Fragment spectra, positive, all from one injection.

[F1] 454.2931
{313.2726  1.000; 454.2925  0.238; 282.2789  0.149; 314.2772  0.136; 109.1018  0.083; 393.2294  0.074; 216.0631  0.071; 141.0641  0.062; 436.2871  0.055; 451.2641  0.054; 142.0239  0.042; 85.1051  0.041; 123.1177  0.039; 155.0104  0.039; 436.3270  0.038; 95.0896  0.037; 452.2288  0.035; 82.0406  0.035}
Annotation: Fragment formulas: 282.2789 C18H36NO+, 216.0631 C5H15NO6P+, 109.1018 C8H13+. Level 3: LPE 16:0 | C21H44NO7P | [M+H]+. Observed at 275 s.

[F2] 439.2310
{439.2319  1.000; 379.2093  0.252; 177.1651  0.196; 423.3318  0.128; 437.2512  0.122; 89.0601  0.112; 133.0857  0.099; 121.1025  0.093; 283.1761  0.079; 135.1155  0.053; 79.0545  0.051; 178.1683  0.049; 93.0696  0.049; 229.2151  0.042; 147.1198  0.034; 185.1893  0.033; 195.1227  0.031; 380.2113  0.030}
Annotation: Peaks explained: 379.2093 C19H32NaO6+, 177.1651 C13H21+, 133.0857 C6H13O3+, 89.0601 C4H9O2+. Ion C21H36NaO8+, likely [M+Na]+ of C21H36O8; structure open. (p = 0.91). Observed at 267 s.

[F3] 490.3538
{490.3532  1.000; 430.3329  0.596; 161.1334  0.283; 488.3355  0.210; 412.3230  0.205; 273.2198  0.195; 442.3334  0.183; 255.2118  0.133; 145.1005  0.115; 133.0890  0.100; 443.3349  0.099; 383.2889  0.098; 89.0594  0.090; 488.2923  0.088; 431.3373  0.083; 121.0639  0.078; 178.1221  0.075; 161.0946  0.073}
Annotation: Main product ions: 442.3334 C28H44NO3+, 430.3329 C27H44NO3+, 412.3230 C27H42NO2+, 255.2118 C19H27+, 161.1334 C12H17+. Composition C29H48NO5+; not identified further. Class: Steroids and steroid derivatives. (p = 0.92). Observed at 206 s.
Chance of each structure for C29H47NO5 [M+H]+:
0.11 CC(=O)OC1CC2C3CCC4C(=O)C(O)CCC4(C)C3CCC2(C)C1C(C)C1NCC(C)CC1O
0.05 CC(=O)OC1CC(CO)CNC12OC1CC3C4CCC5CC(O)CCC5(C)C4CCC3(C)C1C2C (in silico)
0.84 not listed

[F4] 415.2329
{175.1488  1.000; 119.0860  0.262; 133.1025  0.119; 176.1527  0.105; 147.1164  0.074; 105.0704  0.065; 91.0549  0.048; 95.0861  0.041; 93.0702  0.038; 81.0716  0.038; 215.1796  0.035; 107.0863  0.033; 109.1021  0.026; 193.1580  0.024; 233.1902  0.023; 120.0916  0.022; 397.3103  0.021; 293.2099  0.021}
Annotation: Fragments: 175.1488 C13H19+, 119.0860 C9H11+. Ion C21H35O8+, likely [M+H]+ of C21H34O8; structure open. (p = 0.90). Observed at 234 s.
Chance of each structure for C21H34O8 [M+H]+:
0.11 CC(=O)OC(C)C=CC1=C(C)CC(OC2OC(CO)C(O)C(O)C2O)CC1(C)C (in silico)
0.89 not listed

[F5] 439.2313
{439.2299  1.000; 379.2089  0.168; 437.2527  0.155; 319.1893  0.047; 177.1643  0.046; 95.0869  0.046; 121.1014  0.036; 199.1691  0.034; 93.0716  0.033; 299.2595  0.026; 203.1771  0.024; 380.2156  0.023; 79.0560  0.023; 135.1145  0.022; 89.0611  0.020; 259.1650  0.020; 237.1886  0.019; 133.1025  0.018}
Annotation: Fragments: 379.2089 C19H32NaO6+, 319.1893 C17H28NaO4+. Ion C21H36NaO8+, likely [M+Na]+ of C21H36O8; structure open. Class: Carboxylic acids and derivatives. (p = 0.95). Observed at 254 s.

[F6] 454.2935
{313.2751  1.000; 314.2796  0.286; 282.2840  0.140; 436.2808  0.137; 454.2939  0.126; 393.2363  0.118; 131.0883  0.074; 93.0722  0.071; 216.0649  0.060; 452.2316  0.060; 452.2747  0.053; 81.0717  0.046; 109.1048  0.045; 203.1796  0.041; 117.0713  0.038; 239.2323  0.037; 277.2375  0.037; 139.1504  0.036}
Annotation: Peaks explained: 313.2751 C19H37O3+, 216.0649 C5H15NO6P+, 203.1796 C15H23+. Fragments are those of a lysophosphatidylethanolamine. Mass fits LPE 16:0, C21H44NO7P, as [M+H]+. Observed at 274 s.

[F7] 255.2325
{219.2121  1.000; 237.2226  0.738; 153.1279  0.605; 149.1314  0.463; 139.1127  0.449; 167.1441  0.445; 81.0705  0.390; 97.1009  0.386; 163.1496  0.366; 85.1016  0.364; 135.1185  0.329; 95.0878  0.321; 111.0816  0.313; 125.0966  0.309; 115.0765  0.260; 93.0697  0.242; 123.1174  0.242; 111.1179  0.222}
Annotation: Fragments: 237.2226 C16H29O+, 219.2121 C16H27+, 153.1279 C10H17O+, 139.1127 C9H15O+. Composition C16H31O2+; not identified further. (p = 1.00). Observed at 271 s.

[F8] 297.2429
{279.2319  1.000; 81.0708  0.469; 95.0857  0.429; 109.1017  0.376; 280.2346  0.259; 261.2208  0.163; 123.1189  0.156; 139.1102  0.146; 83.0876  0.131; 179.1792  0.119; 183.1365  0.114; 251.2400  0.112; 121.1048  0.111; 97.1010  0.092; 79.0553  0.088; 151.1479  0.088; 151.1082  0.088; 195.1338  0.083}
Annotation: Peaks explained: 279.2319 C18H31O2+, 81.0708 C6H9+. Composition C18H33O3+; not identified further. (p = 1.00). Observed at 304 s.

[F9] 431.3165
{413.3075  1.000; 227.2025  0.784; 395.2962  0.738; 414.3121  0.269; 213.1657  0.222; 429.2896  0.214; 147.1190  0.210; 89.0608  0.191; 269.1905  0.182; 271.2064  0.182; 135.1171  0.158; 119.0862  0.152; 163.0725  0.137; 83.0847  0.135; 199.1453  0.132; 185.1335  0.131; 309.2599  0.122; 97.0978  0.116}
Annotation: Assigned ions: 413.3075 C27H41O3+, 395.2962 C27H39O2+, 271.2064 C19H27O+, 269.1905 C19H25O+. Composition C27H43O4+; not identified further. (p = 0.99). Observed at 280 s.

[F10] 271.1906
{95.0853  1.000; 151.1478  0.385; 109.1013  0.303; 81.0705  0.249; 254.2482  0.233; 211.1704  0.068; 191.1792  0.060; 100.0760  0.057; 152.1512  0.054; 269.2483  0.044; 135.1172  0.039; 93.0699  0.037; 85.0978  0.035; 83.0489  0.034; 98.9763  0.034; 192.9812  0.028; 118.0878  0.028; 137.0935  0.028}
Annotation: Ion C15H27O4+, likely [M+H]+ of C15H26O4; structure open. (p = 0.91). Observed at 258 s.

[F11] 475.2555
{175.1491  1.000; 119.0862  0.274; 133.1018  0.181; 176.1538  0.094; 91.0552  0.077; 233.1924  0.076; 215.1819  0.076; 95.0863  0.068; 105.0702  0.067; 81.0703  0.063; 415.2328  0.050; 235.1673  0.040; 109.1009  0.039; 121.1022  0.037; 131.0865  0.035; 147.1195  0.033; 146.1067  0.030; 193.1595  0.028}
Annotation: Main product ions: 175.1491 C13H19+, 133.1018 C10H13+, 119.0862 C9H11+, 105.0702 C8H9+, 95.0863 C7H11+, 91.0552 C7H7+. Formula C23H38O10 ([M+H]+), rings plus double bonds: 5. No structure assigned. Observed at 233 s.

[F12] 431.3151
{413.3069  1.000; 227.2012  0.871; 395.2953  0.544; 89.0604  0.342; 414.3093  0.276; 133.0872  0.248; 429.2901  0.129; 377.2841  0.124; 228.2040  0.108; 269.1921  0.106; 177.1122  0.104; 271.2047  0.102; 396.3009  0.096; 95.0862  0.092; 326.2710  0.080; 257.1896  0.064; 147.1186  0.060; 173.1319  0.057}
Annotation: Fragments: 413.3069 C27H41O3+, 227.2012 C14H27O2+. Composition C27H43O4+; not identified further. (p = 0.96). Observed at 281 s.

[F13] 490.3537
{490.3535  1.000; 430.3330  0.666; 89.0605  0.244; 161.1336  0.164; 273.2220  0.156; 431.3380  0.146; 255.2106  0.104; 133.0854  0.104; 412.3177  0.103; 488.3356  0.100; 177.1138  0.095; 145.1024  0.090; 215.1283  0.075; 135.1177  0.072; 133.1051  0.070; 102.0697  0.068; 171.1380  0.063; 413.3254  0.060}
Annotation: Composition C29H48NO5+; not identified further. Class: Steroids and steroid derivatives. (p = 0.96). Observed at 208 s.

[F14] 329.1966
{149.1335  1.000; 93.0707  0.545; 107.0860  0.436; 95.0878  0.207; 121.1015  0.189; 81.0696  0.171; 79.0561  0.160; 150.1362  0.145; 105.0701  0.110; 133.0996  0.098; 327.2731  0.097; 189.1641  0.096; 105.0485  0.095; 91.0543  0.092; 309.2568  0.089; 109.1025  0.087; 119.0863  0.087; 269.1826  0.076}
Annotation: Fragment formulas: 149.1335 C11H17+, 107.0860 C8H11+, 93.0707 C7H9+. Ion C17H29O6+, likely [M+H]+ of C17H28O6; structure open. (p = 0.91). Observed at 222 s.

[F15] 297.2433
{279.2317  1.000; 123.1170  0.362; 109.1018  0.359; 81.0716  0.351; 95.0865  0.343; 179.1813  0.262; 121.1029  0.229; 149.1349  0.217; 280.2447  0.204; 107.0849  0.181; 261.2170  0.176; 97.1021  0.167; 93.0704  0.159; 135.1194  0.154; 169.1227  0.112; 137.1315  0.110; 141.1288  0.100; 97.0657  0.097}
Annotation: Peaks explained: 279.2317 C18H31O2+, 123.1170 C9H15+. Composition C18H33O3+; not identified further. (p = 1.00). Observed at 302 s.

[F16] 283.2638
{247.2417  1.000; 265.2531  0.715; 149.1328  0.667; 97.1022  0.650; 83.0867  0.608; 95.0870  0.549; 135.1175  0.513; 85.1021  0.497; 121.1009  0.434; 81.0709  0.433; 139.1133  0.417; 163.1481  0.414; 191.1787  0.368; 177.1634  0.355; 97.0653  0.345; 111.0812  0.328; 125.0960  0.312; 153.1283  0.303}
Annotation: Main product ions: 265.2531 C18H33O+, 247.2417 C18H31+, 149.1328 C11H17+. Composition C18H35O2+; not identified further. (p = 1.00). Observed at 311 s.

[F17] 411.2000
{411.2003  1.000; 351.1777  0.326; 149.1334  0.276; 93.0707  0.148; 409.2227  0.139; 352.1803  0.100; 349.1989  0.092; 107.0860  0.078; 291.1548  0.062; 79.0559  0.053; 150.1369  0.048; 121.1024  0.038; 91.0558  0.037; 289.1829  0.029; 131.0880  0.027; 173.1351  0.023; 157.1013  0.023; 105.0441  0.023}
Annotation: Peaks explained: 351.1777 C17H28NaO6+, 349.1989 C18H30NaO5+, 149.1334 C11H17+, 93.0707 C7H9+. Ion C19H32NaO8+, likely [M+Na]+ of C19H32O8; structure open. Class: Carboxylic acids and derivatives. (p = 0.95). Observed at 227 s.

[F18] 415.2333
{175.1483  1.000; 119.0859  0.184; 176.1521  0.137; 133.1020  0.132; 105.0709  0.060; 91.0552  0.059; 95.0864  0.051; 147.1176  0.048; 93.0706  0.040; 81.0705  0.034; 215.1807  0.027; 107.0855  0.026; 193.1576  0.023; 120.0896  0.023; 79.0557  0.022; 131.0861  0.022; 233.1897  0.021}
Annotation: Peaks explained: 175.1483 C13H19+, 133.1020 C10H13+, 119.0859 C9H11+, 105.0709 C8H9+. Ion C21H35O8+, likely [M+H]+ of C21H34O8; structure open. (p = 0.90). Observed at 235 s.
Chance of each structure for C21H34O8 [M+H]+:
0.11 CC(=O)OC(C)C=CC1=C(C)CC(OC2OC(CO)C(O)C(O)C2O)CC1(C)C (in silico)
0.89 not listed

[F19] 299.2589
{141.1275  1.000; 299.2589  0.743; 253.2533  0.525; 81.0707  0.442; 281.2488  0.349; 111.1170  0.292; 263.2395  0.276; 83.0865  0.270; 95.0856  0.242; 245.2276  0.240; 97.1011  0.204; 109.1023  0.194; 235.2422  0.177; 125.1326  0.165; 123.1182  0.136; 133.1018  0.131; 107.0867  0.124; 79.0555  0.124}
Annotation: Peaks explained: 281.2488 C18H33O2+, 253.2533 C17H33O+, 141.1275 C9H17O+, 111.1170 C8H15+, 83.0865 C6H11+, 81.0707 C6H9+. Composition C18H35O3+; not identified further. (p = 1.00). Observed at 322 s.

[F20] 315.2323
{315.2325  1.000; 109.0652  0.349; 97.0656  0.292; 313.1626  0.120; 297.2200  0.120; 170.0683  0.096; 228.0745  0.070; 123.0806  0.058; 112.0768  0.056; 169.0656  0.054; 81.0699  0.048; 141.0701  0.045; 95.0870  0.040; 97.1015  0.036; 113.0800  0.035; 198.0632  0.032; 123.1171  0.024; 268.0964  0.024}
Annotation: Main product ions: 169.0656 C12H9O+, 123.0806 C8H11O+, 109.0652 C7H9O+, 97.0656 C6H9O+. Composition C21H31O2+; not identified further. Class: Steroids and steroid derivatives. (p = 1.00). Observed at 255 s.
Chance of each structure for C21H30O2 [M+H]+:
0.26 progesterone, CC(=O)C1CCC2C3CCC4=CC(=O)CCC4(C)C3CCC12C
0.05 Vinyltestosterone, C=CC1(O)CCC2C3CCC4=CC(=O)CCC4(C)C3CCC21C
0.05 C=COC1CCC2C3CCC4=CC(=O)CCC4(C)C3CCC12C
0.64 not listed

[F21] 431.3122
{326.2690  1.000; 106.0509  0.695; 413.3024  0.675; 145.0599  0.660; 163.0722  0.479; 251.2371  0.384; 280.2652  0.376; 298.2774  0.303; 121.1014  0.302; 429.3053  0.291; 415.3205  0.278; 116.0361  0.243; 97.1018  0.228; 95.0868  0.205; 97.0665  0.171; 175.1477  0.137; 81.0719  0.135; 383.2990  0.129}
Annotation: Main product ions: 413.3024 C22H41N2O5+, 326.2690 C19H36NO3+, 280.2652 C18H34NO+, 251.2371 C17H31O+, 163.0722 C5H11N2O4+, 106.0509 C3H8NO3+. Ion C22H43N2O6+, likely [M+H]+ of C22H42N2O6; structure open. Class: Carboxylic acids and derivatives. (p = 0.94). Observed at 275 s.

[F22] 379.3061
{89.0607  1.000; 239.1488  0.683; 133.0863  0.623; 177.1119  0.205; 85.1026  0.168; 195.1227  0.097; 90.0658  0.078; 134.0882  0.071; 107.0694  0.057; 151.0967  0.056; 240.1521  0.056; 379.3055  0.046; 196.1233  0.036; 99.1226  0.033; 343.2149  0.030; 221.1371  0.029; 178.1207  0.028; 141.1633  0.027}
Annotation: Fragments: 239.1488 C10H23O6+, 89.0607 C4H9O2+. Ion C20H43O6+, likely [M+H]+ of C20H42O6; structure open. Class: Organooxygen compounds. (p = 0.97). Observed at 263 s.
Chance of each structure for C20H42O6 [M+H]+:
0.43 2-[2-[2-[2-(2-decoxyethoxy)ethoxy]ethoxy]ethoxy]ethanol, CCCCCCCCCCOCCOCCOCCOCCOCCO
0.17 CCCCCCCCC(C)OCCOCCOCCOCCOCCO
0.04 CCCCCCC(C)CCOCCOCCOCCOCCOCCO
0.36 not listed

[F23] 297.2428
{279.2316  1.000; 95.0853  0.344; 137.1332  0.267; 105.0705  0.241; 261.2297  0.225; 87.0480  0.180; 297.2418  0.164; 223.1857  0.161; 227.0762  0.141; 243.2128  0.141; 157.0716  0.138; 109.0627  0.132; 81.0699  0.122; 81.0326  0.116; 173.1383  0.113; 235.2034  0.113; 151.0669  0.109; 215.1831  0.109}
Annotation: Fragments: 279.2316 C18H31O2+, 137.1332 C10H17+, 105.0705 C8H9+, 95.0853 C7H11+. Composition C18H33O3+; not identified further. (p = 1.00). Observed at 238 s.

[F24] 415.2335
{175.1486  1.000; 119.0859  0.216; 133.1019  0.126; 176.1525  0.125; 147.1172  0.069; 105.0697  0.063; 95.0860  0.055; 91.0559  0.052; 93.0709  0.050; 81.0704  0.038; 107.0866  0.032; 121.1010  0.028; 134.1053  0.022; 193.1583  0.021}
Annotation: Main product ions: 175.1486 C13H19+, 133.1019 C10H13+, 119.0859 C9H11+. Ion C21H35O8+, likely [M+H]+ of C21H34O8; structure open. (p = 0.90). Observed at 235 s.
Chance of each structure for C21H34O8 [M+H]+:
0.11 CC(=O)OC(C)C=CC1=C(C)CC(OC2OC(CO)C(O)C(O)C2O)CC1(C)C (in silico)
0.89 not listed

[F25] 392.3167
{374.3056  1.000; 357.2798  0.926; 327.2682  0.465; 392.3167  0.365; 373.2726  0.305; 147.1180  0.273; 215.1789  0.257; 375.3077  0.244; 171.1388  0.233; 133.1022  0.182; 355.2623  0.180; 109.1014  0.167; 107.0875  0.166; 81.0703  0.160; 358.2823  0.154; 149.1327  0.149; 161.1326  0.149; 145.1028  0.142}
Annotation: Fragments: 374.3056 C24H40NO2+, 357.2798 C24H37O2+, 327.2682 C23H35O+. Composition C24H42NO3+; not identified further. Class: Steroids and steroid derivatives. (p = 1.00). Observed at 217 s.

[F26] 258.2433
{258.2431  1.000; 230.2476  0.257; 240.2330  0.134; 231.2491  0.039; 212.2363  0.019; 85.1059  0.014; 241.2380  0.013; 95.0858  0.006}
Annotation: Assigned ions: 240.2330 C15H30NO+, 230.2476 C14H32NO+. Ion C15H32NO2+, likely [M+H]+ of C15H31NO2; structure open. (p = 0.95). Observed at 275 s.

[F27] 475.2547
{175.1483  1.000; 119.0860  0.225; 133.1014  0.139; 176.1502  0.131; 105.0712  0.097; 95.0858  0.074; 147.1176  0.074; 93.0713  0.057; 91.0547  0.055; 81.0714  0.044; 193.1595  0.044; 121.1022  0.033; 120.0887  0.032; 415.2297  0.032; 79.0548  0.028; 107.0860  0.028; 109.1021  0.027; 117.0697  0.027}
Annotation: Ion formula probably C23H39O10+. Another ion of the same compound would help confirm this. (p = 0.72). Observed at 235 s.

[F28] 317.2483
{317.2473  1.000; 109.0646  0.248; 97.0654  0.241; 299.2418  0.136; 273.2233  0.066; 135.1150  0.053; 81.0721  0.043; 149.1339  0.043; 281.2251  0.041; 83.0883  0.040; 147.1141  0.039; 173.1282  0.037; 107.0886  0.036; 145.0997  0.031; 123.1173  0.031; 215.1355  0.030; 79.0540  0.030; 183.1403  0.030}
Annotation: Fragments: 273.2233 C19H29O+, 109.0646 C7H9O+, 97.0654 C6H9O+. Composition C21H33O2+; not identified further. Class: Steroids and steroid derivatives. (p = 1.00). Observed at 240 s.
Chance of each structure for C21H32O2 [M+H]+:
0.25 20-hydroxypregn-4-en-3-one, CC(O)C1CCC2C3CCC4=CC(=O)CCC4(C)C3CCC12C
0.10 Calusterone, CC1CC2=CC(=O)CCC2(C)C2CCC3(C)C(CCC3(C)O)C12
0.06 CC1CC2=CC(=O)CCC2(C)C2CCC3(C)C(O)CCC3C12C
0.05 CC1CCC2C3CCC4=CC(=O)CCC4(C)C3CCC2(C)C1O
0.05 CCC12CCC3C(CCC4=CC(=O)CCC43C)C1CCC2(C)O
0.49 not listed

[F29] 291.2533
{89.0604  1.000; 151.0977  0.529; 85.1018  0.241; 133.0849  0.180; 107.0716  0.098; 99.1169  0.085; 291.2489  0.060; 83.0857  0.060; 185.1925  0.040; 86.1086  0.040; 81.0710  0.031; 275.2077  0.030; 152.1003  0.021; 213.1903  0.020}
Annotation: Assigned ions: 151.0977 C6H15O4+, 107.0716 C4H11O3+, 99.1169 C7H15+, 85.1018 C6H13+. Ion C16H35O4+, likely [M+H]+ of C16H34O4; structure open. Class: Organooxygen compounds. (p = 0.97). Observed at 269 s.
Chance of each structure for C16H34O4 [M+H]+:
0.30 2-[2-(2-decoxyethoxy)ethoxy]ethanol, CCCCCCCCCCOCCOCCOCCO
0.16 2-[2-[2-(8-methylnonoxy)ethoxy]ethoxy]ethanol, CC(C)CCCCCCCOCCOCCOCCO
0.06 2-[2-[2-(7-methylnonoxy)ethoxy]ethoxy]ethanol, CCC(C)CCCCCCOCCOCCOCCO
0.06 2-[2-[2-(3-methylnonoxy)ethoxy]ethoxy]ethanol, CCCCCCC(C)CCOCCOCCOCCO
0.42 not listed

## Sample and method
Organism: Homo sapiens
Instrument: maXis
Method: maXis QTOF LC-MS
Title: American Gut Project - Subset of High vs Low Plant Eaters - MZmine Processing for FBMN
Keywords: Metabolomics, Feature Based Molecular Networking
